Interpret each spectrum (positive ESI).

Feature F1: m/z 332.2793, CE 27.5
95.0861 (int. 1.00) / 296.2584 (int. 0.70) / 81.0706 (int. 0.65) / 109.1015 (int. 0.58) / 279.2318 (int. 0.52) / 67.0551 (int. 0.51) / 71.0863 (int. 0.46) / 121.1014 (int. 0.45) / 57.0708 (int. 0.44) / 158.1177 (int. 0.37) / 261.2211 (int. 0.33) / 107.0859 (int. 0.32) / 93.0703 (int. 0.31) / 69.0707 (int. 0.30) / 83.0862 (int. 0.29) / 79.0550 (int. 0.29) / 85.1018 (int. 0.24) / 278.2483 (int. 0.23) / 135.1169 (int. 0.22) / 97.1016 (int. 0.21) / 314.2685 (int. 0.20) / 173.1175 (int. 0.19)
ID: The ion is C18H38NO4+. Estimated probability 1.00.
Fragment ions: 57.0708 C4H9+; 67.0551 C5H7+; 69.0707 C5H9+; 71.0863 C5H11+; 79.0550 C6H7+; 81.0706 C6H9+; 83.0862 C6H11+; 85.1018 C6H13+; 93.0703 C7H9+; 95.0861 C7H11+; 97.1016 C7H13+; 107.0859 C8H11+; 109.1015 C8H13+; 121.1014 C9H13+; 135.1169 C10H15+; 158.1177 C8H16NO2+; 173.1175 C9H17O3+; 261.2211 C18H29O+ loss of H9NO3; 278.2483 C18H32NO+ loss of 3 H2O; 279.2318 C18H31O2+ loss of 2 H2O + NH3; 296.2584 C18H34NO2+ loss of 2 H2O; 314.2685 C18H36NO3+ loss of H2O

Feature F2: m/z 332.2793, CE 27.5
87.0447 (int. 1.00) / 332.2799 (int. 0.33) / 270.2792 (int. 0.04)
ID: Tentative composition C18H38NO4+. Estimated probability 0.65.
Fragment ions: 87.0447 C4H7O2+; 270.2792 C17H36NO+ loss of CH2O3; 332.2799 precursor

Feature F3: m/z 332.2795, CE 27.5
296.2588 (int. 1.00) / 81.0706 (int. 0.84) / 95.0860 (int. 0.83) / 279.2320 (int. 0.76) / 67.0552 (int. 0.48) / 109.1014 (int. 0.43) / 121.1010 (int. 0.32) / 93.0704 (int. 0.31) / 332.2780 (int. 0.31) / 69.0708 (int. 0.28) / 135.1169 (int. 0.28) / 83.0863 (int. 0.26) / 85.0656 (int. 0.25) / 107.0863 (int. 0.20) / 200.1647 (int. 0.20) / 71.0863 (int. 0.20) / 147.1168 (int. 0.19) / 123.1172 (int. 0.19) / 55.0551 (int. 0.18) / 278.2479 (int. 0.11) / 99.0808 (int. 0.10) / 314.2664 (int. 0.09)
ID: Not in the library, but it fragments like 8-hydroxy-8-(3-octyloxiran-2-yl)octanoic acid (CCCCCCCCC1OC1C(O)CCCCCCC(=O)O) offset by +17.0265 = +H3N. 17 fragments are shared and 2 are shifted. Ion formula C18H38NO4+. Treat the relationship as a lead only.
Fragment ions: 55.0551 C4H7+; 67.0552 C5H7+; 69.0708 C5H9+; 71.0863 C5H11+; 81.0706 C6H9+; 83.0863 C6H11+; 93.0704 C7H9+; 95.0860 C7H11+; 107.0863 C8H11+; 109.1014 C8H13+; 121.1010 C9H13+; 123.1172 C9H15+; 135.1169 C10H15+; 278.2479 C18H32NO+ loss of 3 H2O; 279.2320 C18H31O2+ loss of 2 H2O + NH3; 296.2588 C18H34NO2+ loss of 2 H2O; 332.2780 precursor

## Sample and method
Source given for the study: Coptis chinensis
Mass spectrometer: Q Exactive
Title: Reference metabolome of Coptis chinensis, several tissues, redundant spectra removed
